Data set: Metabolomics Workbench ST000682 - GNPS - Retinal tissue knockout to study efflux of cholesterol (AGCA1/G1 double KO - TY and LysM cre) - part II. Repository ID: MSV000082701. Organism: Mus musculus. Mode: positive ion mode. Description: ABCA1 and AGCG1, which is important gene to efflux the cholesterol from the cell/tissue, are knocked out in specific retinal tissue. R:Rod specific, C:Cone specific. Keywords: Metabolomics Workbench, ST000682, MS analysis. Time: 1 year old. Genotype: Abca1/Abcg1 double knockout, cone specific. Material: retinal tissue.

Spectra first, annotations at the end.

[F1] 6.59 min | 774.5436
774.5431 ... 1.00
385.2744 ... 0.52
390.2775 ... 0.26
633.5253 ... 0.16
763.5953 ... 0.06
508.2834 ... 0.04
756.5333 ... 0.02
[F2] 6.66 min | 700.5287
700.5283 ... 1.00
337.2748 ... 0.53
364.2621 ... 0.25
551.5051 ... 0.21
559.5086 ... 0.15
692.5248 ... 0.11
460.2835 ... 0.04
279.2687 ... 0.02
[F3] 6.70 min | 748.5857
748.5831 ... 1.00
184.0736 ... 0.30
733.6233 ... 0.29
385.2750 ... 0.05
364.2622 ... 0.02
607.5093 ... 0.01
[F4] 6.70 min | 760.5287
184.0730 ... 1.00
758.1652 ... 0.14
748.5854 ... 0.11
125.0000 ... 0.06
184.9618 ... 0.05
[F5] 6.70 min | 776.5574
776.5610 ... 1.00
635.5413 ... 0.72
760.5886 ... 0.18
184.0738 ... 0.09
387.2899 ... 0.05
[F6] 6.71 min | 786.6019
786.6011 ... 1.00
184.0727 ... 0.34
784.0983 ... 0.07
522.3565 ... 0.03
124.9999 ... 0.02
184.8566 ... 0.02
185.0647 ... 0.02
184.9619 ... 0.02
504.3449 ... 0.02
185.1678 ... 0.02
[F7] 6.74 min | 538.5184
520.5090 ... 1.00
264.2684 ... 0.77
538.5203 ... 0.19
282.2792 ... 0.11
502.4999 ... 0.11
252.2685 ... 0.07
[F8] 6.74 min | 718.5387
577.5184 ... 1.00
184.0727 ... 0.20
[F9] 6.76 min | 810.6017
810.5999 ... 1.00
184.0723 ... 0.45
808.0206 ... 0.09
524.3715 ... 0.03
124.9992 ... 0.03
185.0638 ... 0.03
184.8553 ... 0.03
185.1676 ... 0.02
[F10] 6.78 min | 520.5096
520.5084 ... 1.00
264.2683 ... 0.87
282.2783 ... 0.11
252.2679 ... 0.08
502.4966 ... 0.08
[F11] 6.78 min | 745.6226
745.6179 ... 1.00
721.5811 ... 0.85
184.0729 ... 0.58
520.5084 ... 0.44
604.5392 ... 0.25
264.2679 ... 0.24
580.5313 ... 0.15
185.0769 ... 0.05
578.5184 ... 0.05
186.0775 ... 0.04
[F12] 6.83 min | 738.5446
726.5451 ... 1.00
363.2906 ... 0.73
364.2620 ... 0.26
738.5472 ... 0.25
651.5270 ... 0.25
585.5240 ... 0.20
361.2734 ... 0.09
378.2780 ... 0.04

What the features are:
F1 (774.5436): Composition C45H77NO7P+; not identified further. Estimated probability 1.00.
Annotated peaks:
- 385.2744 C25H37O3+
- 508.2834 C27H43NO6P+
- 633.5253 C43H69O3+
- 756.5333 C45H75NO6P+ (loss of H2O)
- 774.5431 precursor
F2 (700.5287): Composition C39H75NO7P+; not identified further. Estimated probability 1.00.
Annotated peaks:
- 279.2687 C19H35O+
- 337.2748 C21H37O3+
- 460.2835 C23H43NO6P+
- 551.5051 C35H67O4+
- 559.5086 C37H67O3+
- 700.5283 precursor
F3 (748.5857): PC 33:0, C41H82NO8P, [M+H]+; phosphatidylcholine by its class-specific fragments. Sum composition; the individual chains are not resolved.
Annotated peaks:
- 184.0736 C5H15NO4P+
- 385.2750 C25H37O3+
- 607.5093 C34H72O6P+
- 748.5831 precursor
F4 (760.5287): ether phosphatidylcholine; PC O-36:8; C44H74NO7P; [M+H]+.
Annotated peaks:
- 125.0000 C2H6O4P+
- 184.0730 C5H15NO4P+
F5 (776.5574): Composition C45H79NO7P+; not identified further.
Annotated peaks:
- 184.0738 C5H15NO4P+
- 387.2899 C25H39O3+
- 635.5413 C43H71O3+
- 776.5610 precursor
F6 (786.6019): [M+H]+ of PC 36:2, C44H84NO8P (rule-based lipid annotation). Sum composition; the individual chains are not resolved.
Annotated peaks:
- 124.9999 C2H6O4P+
- 184.0727 C5H15NO4P+
- 504.3449 C26H51NO6P+
- 522.3565 C26H53NO7P+
- 786.6011 precursor
F7 (538.5184): Fragments are those of a ceramide. Mass fits Cer 18:1;O2/16:0, C34H67NO3, as [M+H]+. Double-bond positions are not determined.
Annotated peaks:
- 252.2685 C17H34N+
- 264.2684 C18H34N+
- 282.2792 C18H36NO+
- 502.4999 C34H64NO+ (loss of 2 H2O)
- 520.5090 C34H66NO2+ (loss of H2O)
- 538.5203 precursor
F8 (718.5387): Composition C39H77NO8P+; not identified further. Estimated probability 1.00.
Annotated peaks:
- 184.0727 C5H15NO4P+
- 577.5184 C37H69O4+
F9 (810.6017): Level 3: PC 38:4 | C46H84NO8P | [M+H]+.
Annotated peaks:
- 124.9992 C2H6O4P+
- 184.0723 C5H15NO4P+
- 524.3715 C26H55NO7P+
- 810.5999 precursor
F10 (520.5096): Composition C34H66NO2+; not identified further. Estimated probability 1.00.
Annotated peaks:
- 252.2679 C17H34N+
- 264.2683 C18H34N+
- 282.2783 C18H36NO+
- 502.4966 C34H64NO+ (loss of H2O)
- 520.5084 precursor
F11 (745.6226): Level 3: SM 37:1;O2 | C42H85N2O6P | [M+H]+. Sum composition; the individual chains are not resolved.
Annotated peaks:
- 184.0729 C5H15NO4P+
- 264.2679 C18H34N+
- 520.5084 C34H66NO2+
- 745.6179 precursor
F12 (738.5446): Likely formula C42H76NO7P ([M+H]+, ion C42H77NO7P+). Likely class: Glycerophospholipids.
Annotated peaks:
- 361.2734 C23H37O3+
- 363.2906 C23H39O3+
- 585.5240 C39H69O3+
- 738.5472 precursor
